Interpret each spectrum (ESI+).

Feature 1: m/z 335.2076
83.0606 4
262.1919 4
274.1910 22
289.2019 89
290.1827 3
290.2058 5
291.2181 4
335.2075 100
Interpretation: Ion C17H27N4O3+; neutral C17H26N4O3, RDBE 7; structure open. Eluted at 2.3 min.
Fragment ions: m/z 83.0606 C4H7N2+; m/z 262.1919 C15H24N3O+ loss of C2H3NO2; m/z 274.1910 C16H24N3O+ loss of CH3NO2; m/z 289.2019 C16H25N4O+ loss of CH2O2; m/z 291.2181 C16H27N4O+ loss of CO2; m/z 335.2075 precursor

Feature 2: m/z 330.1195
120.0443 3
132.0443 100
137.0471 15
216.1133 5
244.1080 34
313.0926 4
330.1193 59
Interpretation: C15H16N5O4+ fits the precursor and fragments; [M+H]+ of C15H15N5O4. Structure not assigned. Eluted at 2.2 min.
Fragment ions: m/z 132.0443 C8H6NO+ loss of C7H10N4O3; m/z 137.0471 C7H7NO2+•; m/z 216.1133 C12H14N3O+ loss of C3H2N2O3; m/z 244.1080 C13H14N3O2+ loss of C2H2N2O2; m/z 330.1193 precursor

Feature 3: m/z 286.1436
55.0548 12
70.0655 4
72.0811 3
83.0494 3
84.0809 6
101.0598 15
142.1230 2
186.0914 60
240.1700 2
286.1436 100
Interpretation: The ion is C17H20NO3+. Confidence 1.00. Eluted at 2.2 min.
Fragment ions: m/z 55.0548 C4H7+; m/z 70.0655 C4H8N+; m/z 72.0811 C4H10N+; m/z 83.0494 C5H7O+; m/z 84.0809 C5H10N+; m/z 101.0598 C5H9O2+ loss of C12H11NO; m/z 186.0914 C12H12NO+ loss of C5H8O2; m/z 286.1436 precursor

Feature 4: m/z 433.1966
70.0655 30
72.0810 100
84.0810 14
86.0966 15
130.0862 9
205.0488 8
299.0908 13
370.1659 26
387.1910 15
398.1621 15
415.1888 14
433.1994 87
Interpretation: Level 4: C22H28N2O7 | [M+H]+. Eluted at 2.2 min.
Fragment ions: m/z 70.0655 C4H8N+; m/z 72.0810 C4H10N+; m/z 84.0810 C5H10N+; m/z 86.0966 C5H12N+; m/z 130.0862 C6H12NO2+; m/z 205.0488 C11H9O4+; m/z 299.0908 C17H15O5+ loss of C5H14N2O2; m/z 370.1659 C21H24NO5+ loss of CH5NO2; m/z 387.1910 C21H27N2O5+ loss of CH2O2; m/z 433.1994 precursor

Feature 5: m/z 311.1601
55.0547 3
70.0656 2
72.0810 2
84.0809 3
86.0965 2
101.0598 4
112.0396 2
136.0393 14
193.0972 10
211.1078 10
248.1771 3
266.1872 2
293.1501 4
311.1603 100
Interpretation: Best formula C15H22N2O5 as [M+H]+; not identified further. Eluted at 2.3 min.
Fragment ions: m/z 55.0547 C4H7+; m/z 70.0656 C4H8N+; m/z 72.0810 C4H10N+; m/z 84.0809 C5H10N+; m/z 86.0965 C5H12N+; m/z 101.0598 C5H9O2+; m/z 112.0396 C5H6NO2+ loss of C10H17NO3; m/z 136.0393 C7H6NO2+ loss of C8H17NO3; m/z 193.0972 C10H13N2O2+ loss of C5H10O3; m/z 211.1078 C10H15N2O3+ loss of C5H8O2; m/z 293.1501 C15H21N2O4+ loss of H2O; m/z 311.1603 precursor

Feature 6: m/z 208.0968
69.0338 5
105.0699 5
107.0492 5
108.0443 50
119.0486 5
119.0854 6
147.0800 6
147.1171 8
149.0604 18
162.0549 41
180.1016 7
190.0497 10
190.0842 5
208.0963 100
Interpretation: The ion is C11H14NO3+. Confidence 1.00. Eluted at 2.3 min.
Fragment ions: m/z 69.0338 C4H5O+ loss of C7H9NO2; m/z 105.0699 C8H9+ loss of C3H5NO3; m/z 107.0492 C7H7O+ loss of C4H7NO2; m/z 108.0443 C6H6NO+ loss of C5H8O2; m/z 119.0486 C8H7O+ loss of C3H7NO2; m/z 119.0854 C9H11+ loss of C2H3NO3; m/z 147.0800 C10H11O+ loss of CH3NO2; m/z 149.0604 C9H9O2+ loss of C2H5NO; m/z 162.0549 C9H8NO2+ loss of C2H6O; m/z 180.1016 C10H14NO2+ loss of CO; m/z 208.0963 precursor

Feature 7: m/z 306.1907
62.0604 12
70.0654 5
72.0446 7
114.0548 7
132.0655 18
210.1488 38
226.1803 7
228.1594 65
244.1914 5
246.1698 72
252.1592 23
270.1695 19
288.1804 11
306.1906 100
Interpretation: Ion C14H28NO6+, likely [M+H]+ of C14H27NO6; structure open. Confidence 0.99. Eluted at 2.3 min.
Fragment ions: m/z 62.0604 C2H8NO+; m/z 70.0654 C4H8N+; m/z 72.0446 C3H6NO+; m/z 114.0548 C5H8NO2+ loss of C9H20O4; m/z 132.0655 C5H10NO3+ loss of C9H18O3; m/z 210.1488 C12H20NO2+ loss of C2H8O4; m/z 226.1803 C13H24NO2+ loss of CH4O4; m/z 228.1594 C12H22NO3+ loss of C2H6O3; m/z 244.1914 C13H26NO3+ loss of CH2O3; m/z 246.1698 C12H24NO4+ loss of C2H4O2; m/z 252.1592 C14H22NO3+ loss of 3 H2O; m/z 270.1695 C14H24NO4+ loss of 2 H2O; m/z 288.1804 C14H26NO5+ loss of H2O; m/z 306.1906 precursor

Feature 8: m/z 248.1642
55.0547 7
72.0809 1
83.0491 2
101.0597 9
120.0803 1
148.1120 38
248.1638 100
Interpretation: The ion is C15H22NO2+. Confidence 1.00. Eluted at 2.4 min.
Fragment ions: m/z 55.0547 C4H7+ loss of C11H15NO2; m/z 83.0491 C5H7O+ loss of C10H15NO; m/z 101.0597 C5H9O2+ loss of C10H13N; m/z 148.1120 C10H14N+ loss of C5H8O2; m/z 248.1638 precursor

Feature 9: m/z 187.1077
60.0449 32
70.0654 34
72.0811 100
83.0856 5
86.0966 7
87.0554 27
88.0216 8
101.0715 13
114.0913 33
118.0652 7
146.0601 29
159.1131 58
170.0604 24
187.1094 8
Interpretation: The ion is C8H15N2O3+. Confidence 0.98. Eluted at 2.1 min.
Ranked candidates for C8H14N2O3 [M+H]+: 3-(hydroxymethyl)-6-propan-2-ylpiperazine-2,5-dione, CC(C)C1NC(=O)C(CO)NC1=O (26%); not listed (74%)
Fragment ions: m/z 60.0449 C2H6NO+ loss of C6H9NO2; m/z 70.0654 C4H8N+ loss of C4H7NO3; m/z 72.0811 C4H10N+ loss of C4H5NO3; m/z 83.0856 C6H11+ loss of C2H4N2O3; m/z 86.0966 C5H12N+ loss of C3H3NO3; m/z 87.0554 C3H7N2O+ loss of C5H8O2; m/z 101.0715 C4H9N2O+ loss of C4H6O2; m/z 114.0913 C6H12NO+ loss of C2H3NO2; m/z 159.1131 C7H15N2O2+ loss of CO; m/z 187.1094 precursor

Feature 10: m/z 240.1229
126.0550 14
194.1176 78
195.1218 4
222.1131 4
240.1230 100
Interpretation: Ion C12H18NO4+, likely [M+H]+ of C12H17NO4; structure open. Class: Carboxylic acids and derivatives. Confidence 1.00. Eluted at 2.3 min.
Fragment ions: m/z 126.0550 C6H8NO2+ loss of C6H10O2; m/z 194.1176 C11H16NO2+ loss of CH2O2; m/z 222.1131 C12H16NO3+ loss of H2O; m/z 240.1230 precursor

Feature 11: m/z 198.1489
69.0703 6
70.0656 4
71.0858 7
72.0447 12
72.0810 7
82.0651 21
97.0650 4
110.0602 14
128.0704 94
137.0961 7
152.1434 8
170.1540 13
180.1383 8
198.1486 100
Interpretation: The ion is C11H20NO2+. Confidence 0.97. Eluted at 2.2 min.
Fragment ions: m/z 69.0703 C5H9+ loss of C6H11NO2; m/z 70.0656 C4H8N+ loss of C7H12O2; m/z 71.0858 C5H11+ loss of C6H9NO2; m/z 72.0447 C3H6NO+ loss of C8H14O; m/z 72.0810 C4H10N+ loss of C7H10O2; m/z 82.0651 C5H8N+ loss of C6H12O2; m/z 97.0650 C6H9O+ loss of C5H11NO; m/z 110.0602 C6H8NO+ loss of C5H12O; m/z 128.0704 C6H10NO2+ loss of C5H10; m/z 137.0961 C9H13O+ loss of C2H7NO; m/z 152.1434 C10H18N+ loss of CH2O2; m/z 170.1540 C10H20NO+ loss of CO; m/z 180.1383 C11H18NO+ loss of H2O; m/z 198.1486 precursor

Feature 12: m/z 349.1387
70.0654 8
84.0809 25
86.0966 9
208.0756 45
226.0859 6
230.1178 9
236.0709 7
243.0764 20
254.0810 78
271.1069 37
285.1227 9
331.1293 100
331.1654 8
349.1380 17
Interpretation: Ion C17H21N2O6+; neutral C17H20N2O6, RDBE 9; structure open. Eluted at 2.4 min.
Fragment ions: m/z 70.0654 C4H8N+; m/z 84.0809 C5H10N+; m/z 86.0966 C5H12N+; m/z 208.0756 C14H10NO+ loss of C3H11NO5; m/z 226.0859 C14H12NO2+ loss of C3H9NO4; m/z 230.1178 C14H16NO2+ loss of C3H5NO4; m/z 236.0709 C15H10NO2+ loss of C2H11NO4; m/z 243.0764 C13H11N2O3+ loss of C4H10O3; m/z 254.0810 C15H12NO3+ loss of C2H9NO3; m/z 271.1069 C15H15N2O3+ loss of C2H6O3; m/z 285.1227 C16H17N2O3+ loss of CH2O2 + H2O; m/z 331.1293 C17H19N2O5+ loss of H2O; m/z 349.1380 precursor

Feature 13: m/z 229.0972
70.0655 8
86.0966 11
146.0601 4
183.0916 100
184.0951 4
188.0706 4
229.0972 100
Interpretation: Best ion formula, uncertain: C13H13N2O2+. Confidence 0.76. Eluted at 2.3 min.
Ranked candidates for C13H12N2O2 [M+H]+: CC1=NC(C(=O)O)Cc2c1[nH]c1ccccc21 (32%); not listed (68%)
Fragment ions: m/z 70.0655 C4H8N+ loss of C9H5NO2; m/z 183.0916 C12H11N2+ loss of CH2O2; m/z 188.0706 C11H10NO2+ loss of C2H3N; m/z 229.0972 precursor

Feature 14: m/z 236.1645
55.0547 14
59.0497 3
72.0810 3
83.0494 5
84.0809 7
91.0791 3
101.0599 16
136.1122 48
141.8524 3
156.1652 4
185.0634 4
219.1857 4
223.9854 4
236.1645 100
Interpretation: The ion is C14H22NO2+. Confidence 1.00. Eluted at 2.2 min.
Fragment ions: m/z 55.0547 C4H7+ loss of C10H15NO2; m/z 59.0497 C3H7O+ loss of C11H15NO; m/z 72.0810 C4H10N+ loss of C10H12O2; m/z 83.0494 C5H7O+ loss of C9H15NO; m/z 84.0809 C5H10N+ loss of C9H12O2; m/z 101.0599 C5H9O2+ loss of C9H13N; m/z 136.1122 C9H14N+ loss of C5H8O2; m/z 236.1645 precursor

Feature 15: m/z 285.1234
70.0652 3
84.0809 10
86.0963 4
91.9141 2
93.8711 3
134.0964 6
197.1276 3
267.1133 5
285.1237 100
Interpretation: Best ion formula, uncertain: C16H17N2O3+. Confidence 0.84. Eluted at 2.1 min.
Fragment ions: m/z 70.0652 C4H8N+; m/z 84.0809 C5H10N+; m/z 134.0964 C9H12N+ loss of C7H5NO3; m/z 267.1133 C16H15N2O2+ loss of H2O; m/z 285.1237 precursor

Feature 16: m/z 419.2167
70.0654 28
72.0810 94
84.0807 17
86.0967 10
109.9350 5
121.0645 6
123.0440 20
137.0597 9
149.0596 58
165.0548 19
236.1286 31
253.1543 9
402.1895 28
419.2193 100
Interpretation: The ion is C22H31N2O6+. Confidence 0.99. Eluted at 2.4 min.
Fragment ions: m/z 70.0654 C4H8N+; m/z 72.0810 C4H10N+; m/z 84.0807 C5H10N+; m/z 86.0967 C5H12N+; m/z 121.0645 C8H9O+; m/z 123.0440 C7H7O2+; m/z 137.0597 C8H9O2+; m/z 149.0596 C9H9O2+; m/z 165.0548 C9H9O3+; m/z 236.1286 C13H18NO3+ loss of C9H13NO3; m/z 253.1543 C13H21N2O3+ loss of C9H10O3; m/z 402.1895 C22H28NO6+ loss of NH3; m/z 419.2193 precursor

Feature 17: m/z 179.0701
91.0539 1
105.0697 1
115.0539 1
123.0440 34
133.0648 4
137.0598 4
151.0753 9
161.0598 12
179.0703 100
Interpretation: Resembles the [M+H]+ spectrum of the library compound (O=C1CCc2ccc(O)cc2O1, m/z 165.0546); the precursor differs by +CH2. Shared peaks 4, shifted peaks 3. Ion C10H11O3+, neutral C10H10O3. Treat the relationship as a lead only. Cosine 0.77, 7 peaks. Eluted at 2.2 min.
Fragment ions: m/z 105.0697 C8H9+ loss of C2H2O3; m/z 123.0440 C7H7O2+ loss of C3H4O; m/z 133.0648 C9H9O+ loss of CH2O2; m/z 137.0598 C8H9O2+ loss of C2H2O; m/z 151.0753 C9H11O2+ loss of CO; m/z 161.0598 C10H9O2+ loss of H2O; m/z 179.0703 precursor

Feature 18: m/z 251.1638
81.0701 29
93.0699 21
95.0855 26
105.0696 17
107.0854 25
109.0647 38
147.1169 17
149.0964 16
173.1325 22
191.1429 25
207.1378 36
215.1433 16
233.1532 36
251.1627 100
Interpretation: Unknown. Eluted at 2.4 min.

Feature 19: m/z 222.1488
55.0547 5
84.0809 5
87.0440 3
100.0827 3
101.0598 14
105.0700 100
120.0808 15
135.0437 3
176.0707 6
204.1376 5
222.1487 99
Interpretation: The ion is C13H20NO2+. Confidence 1.00. Eluted at 2.2 min.
Fragment ions: m/z 55.0547 C4H7+ loss of C9H13NO2; m/z 84.0809 C5H10N+ loss of C8H10O2; m/z 101.0598 C5H9O2+ loss of C8H11N; m/z 105.0700 C8H9+ loss of C5H11NO2; m/z 120.0808 C8H10N+ loss of C5H10O2; m/z 204.1376 C13H18NO+ loss of H2O; m/z 222.1487 precursor

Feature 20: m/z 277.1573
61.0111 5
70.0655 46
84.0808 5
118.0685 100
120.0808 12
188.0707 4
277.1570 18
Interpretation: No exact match. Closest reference: Met-Leu, CSCCC(N)C(=O)NC(CC(C)C)C(=O)O ([M+H]+ 263.1424), shifted by +14.0157 (+CH2). (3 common, 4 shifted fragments) Likely C12H24N2O3S, observed as [M+H]+. Reads as one more CH2 (methylated form or homolog). The formula is firmer than the structure. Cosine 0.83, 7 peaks. Eluted at 2.1 min.
Fragment ions: m/z 61.0111 C2H5S+; m/z 70.0655 C4H8N+; m/z 84.0808 C5H10N+ loss of C7H15NO3S; m/z 118.0685 C5H12NS+ loss of C7H13NO3; m/z 120.0808 C8H10N+ loss of C4H15NO3S; m/z 277.1570 precursor

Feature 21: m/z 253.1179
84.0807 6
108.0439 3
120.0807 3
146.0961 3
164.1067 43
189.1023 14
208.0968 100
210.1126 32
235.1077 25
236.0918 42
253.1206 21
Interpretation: Ion C12H17N2O4+, likely [M+H]+ of C12H16N2O4; structure open. Confidence 0.88. Eluted at 2.3 min.
Fragment ions: m/z 84.0807 C5H10N+ loss of C7H7NO4; m/z 164.1067 C10H14NO+ loss of C2H3NO3; m/z 189.1023 C11H13N2O+ loss of CH2O2 + H2O; m/z 208.0968 C11H14NO3+ loss of CH3NO; m/z 210.1126 C11H16NO3+ loss of HNCO; m/z 235.1077 C12H15N2O3+ loss of H2O; m/z 236.0918 C12H14NO4+ loss of NH3; m/z 253.1206 precursor

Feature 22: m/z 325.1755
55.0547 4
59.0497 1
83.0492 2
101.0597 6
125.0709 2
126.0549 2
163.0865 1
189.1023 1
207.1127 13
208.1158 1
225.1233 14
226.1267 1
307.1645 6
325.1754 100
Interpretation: Best ion formula, uncertain: C16H25N2O5+. Confidence 0.80. Eluted at 2.4 min.
Fragment ions: m/z 55.0547 C4H7+; m/z 59.0497 C3H7O+; m/z 83.0492 C5H7O+; m/z 101.0597 C5H9O2+; m/z 125.0709 C6H9N2O+; m/z 126.0549 C6H8NO2+ loss of C10H17NO3; m/z 163.0865 C9H11N2O+ loss of C7H14O4; m/z 189.1023 C11H13N2O+ loss of C5H12O4; m/z 207.1127 C11H15N2O2+ loss of C5H10O3; m/z 225.1233 C11H17N2O3+ loss of C5H8O2; m/z 307.1645 C16H23N2O4+ loss of H2O; m/z 325.1754 precursor

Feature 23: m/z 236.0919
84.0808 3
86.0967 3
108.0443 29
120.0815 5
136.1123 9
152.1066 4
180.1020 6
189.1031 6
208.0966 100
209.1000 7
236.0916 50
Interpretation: The ion is C12H14NO4+. Confidence 0.99. Eluted at 2.4 min.
Fragment ions: m/z 108.0443 C6H6NO+ loss of C6H8O3; m/z 120.0815 C8H10N+ loss of C4H4O4; m/z 136.1123 C9H14N+ loss of C3O4; m/z 180.1020 C10H14NO2+ loss of C2O2; m/z 208.0966 C11H14NO3+ loss of CO; m/z 236.0916 precursor

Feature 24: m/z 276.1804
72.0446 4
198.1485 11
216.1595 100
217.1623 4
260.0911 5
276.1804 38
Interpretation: The ion is C13H26NO5+. Confidence 0.99. Eluted at 2.3 min.
Fragment ions: m/z 198.1485 C11H20NO2+ loss of C2H6O3; m/z 216.1595 C11H22NO3+ loss of C2H4O2; m/z 276.1804 precursor

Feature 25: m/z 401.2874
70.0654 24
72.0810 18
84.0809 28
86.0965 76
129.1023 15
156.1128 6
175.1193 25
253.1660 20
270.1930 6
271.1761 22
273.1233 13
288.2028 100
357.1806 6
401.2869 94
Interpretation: isoleucylleucylarginine, CCC(C)C(N)C(=O)NC(CC(C)C)C(=O)NC(CCCN=C(N)N)C(=O)O or a close isomer (C18H36N6O4, [M+H]+). Class: Polypeptides. Confidence 0.91. Eluted at 2.3 min.
Fragment ions: m/z 70.0654 C4H8N+; m/z 72.0810 C4H10N+; m/z 84.0809 C5H10N+; m/z 86.0965 C5H12N+; m/z 129.1023 C6H13N2O+; m/z 156.1128 C7H14N3O+; m/z 175.1193 C6H15N4O2+; m/z 253.1660 C12H21N4O2+ loss of C6H16N2O2; m/z 270.1930 C12H24N5O2+ loss of C6H13NO2; m/z 271.1761 C12H23N4O3+ loss of C6H14N2O; m/z 288.2028 C12H26N5O3+ loss of C6H11NO; m/z 401.2869 precursor

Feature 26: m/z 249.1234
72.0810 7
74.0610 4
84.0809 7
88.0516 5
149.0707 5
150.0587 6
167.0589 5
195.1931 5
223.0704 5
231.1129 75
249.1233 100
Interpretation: Ion C13H17N2O3+, likely [M+H]+ of C13H16N2O3; structure open. Confidence 0.71. Eluted at 2.1 min.
Fragment ions: m/z 72.0810 C4H10N+ loss of C9H7NO3; m/z 74.0610 C3H8NO+ loss of C10H9NO2; m/z 84.0809 C5H10N+ loss of C8H7NO3; m/z 149.0707 C8H9N2O+ loss of C5H8O2; m/z 231.1129 C13H15N2O2+ loss of H2O; m/z 249.1233 precursor

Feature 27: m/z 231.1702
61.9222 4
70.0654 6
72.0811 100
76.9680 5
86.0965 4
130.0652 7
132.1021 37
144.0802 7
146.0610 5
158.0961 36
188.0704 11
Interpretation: Ion C11H23N2O3+, likely [M+H]+ of C11H22N2O3; structure open. Class: Carboxylic acids and derivatives. Confidence 0.98. Eluted at 2.0 min.
Ranked candidates for C11H22N2O3 [M+H]+: Valylleucine, CC(C)CC(NC(=O)C(N)C(C)C)C(=O)O (18%); ValylIsoleucine, CCC(C)C(NC(=O)C(N)C(C)C)C(=O)O (6%); not listed (76%)
Fragment ions: m/z 70.0654 C4H8N+ loss of C7H15NO3; m/z 72.0811 C4H10N+ loss of C7H13NO3; m/z 86.0965 C5H12N+ loss of C6H11NO3; m/z 132.1021 C6H14NO2+ loss of C5H9NO

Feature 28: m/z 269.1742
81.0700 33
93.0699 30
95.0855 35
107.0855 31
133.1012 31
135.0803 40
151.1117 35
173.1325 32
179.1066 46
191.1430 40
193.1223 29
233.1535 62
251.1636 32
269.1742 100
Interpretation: Ion C15H25O4+, likely [M+H]+ of C15H24O4; structure open. Confidence 0.89. Eluted at 2.4 min.
Ranked candidates for C15H24O4 [M+H]+: Deoxydihydro-artemisinin, CC1CCC2C(C)C(O)OC3OC4(C)CCC1C32O4 (10%); CC1CCC2C(C)COC3OC4(C)CCC1C32OO4 (3%); not listed (87%)
Fragment ions: m/z 81.0700 C6H9+ loss of C9H16O4; m/z 93.0699 C7H9+ loss of C8H16O4; m/z 95.0855 C7H11+ loss of C8H14O4; m/z 107.0855 C8H11+ loss of C7H14O4; m/z 133.1012 C10H13+ loss of C5H12O4; m/z 135.0803 C9H11O+ loss of C6H14O3; m/z 151.1117 C10H15O+ loss of C5H10O3; m/z 173.1325 C13H17+ loss of C2H8O4; m/z 179.1066 C11H15O2+ loss of C4H10O2; m/z 191.1430 C13H19O+ loss of C2H6O3; m/z 193.1223 C12H17O2+ loss of C3H8O2; m/z 233.1535 C15H21O2+ loss of 2 H2O; m/z 251.1636 C15H23O3+ loss of H2O; m/z 269.1742 precursor

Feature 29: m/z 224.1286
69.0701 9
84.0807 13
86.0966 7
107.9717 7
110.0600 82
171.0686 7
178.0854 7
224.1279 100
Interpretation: The ion is C12H18NO3+. Confidence 0.91. Eluted at 2.0 min.
Fragment ions: m/z 69.0701 C5H9+ loss of C7H9NO3; m/z 84.0807 C5H10N+ loss of C7H8O3; m/z 86.0966 C5H12N+ loss of C7H6O3; m/z 110.0600 C6H8NO+ loss of C6H10O2; m/z 178.0854 C10H12NO2+ loss of C2H6O; m/z 224.1279 precursor

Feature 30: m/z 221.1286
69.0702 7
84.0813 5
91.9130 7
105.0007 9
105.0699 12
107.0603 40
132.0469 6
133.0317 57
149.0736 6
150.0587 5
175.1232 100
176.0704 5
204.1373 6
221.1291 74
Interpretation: The ion is C12H17N2O2+. Confidence 0.99. Eluted at 2.2 min.
Fragment ions: m/z 69.0702 C5H9+ loss of C7H8N2O2; m/z 84.0813 C5H10N+ loss of C7H7NO2; m/z 105.0699 C8H9+ loss of C4H8N2O2; m/z 107.0603 C6H7N2+ loss of C6H10O2; m/z 175.1232 C11H15N2+ loss of CH2O2; m/z 176.0704 C10H10NO2+ loss of C2H7N; m/z 221.1291 precursor

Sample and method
Organism: Mus musculus
Acquired on: Q Exactive
Study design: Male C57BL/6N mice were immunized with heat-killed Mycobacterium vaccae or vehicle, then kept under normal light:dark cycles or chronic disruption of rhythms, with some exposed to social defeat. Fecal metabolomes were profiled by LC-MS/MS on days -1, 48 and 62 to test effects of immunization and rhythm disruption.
Sample metadata: method: C18 reverse phase, positive mode, Q Exactive; setting: normal light:dark cycle; treatment: heat-killed Mycobacterium vaccae immunization (vs vehicle); social defeat: SD; time: day 62; strain: C57BL/6N; latitude and longitude as deposited: 40.10 N, 107.25 W; material: feces
Data set: ONR Primary - Stool
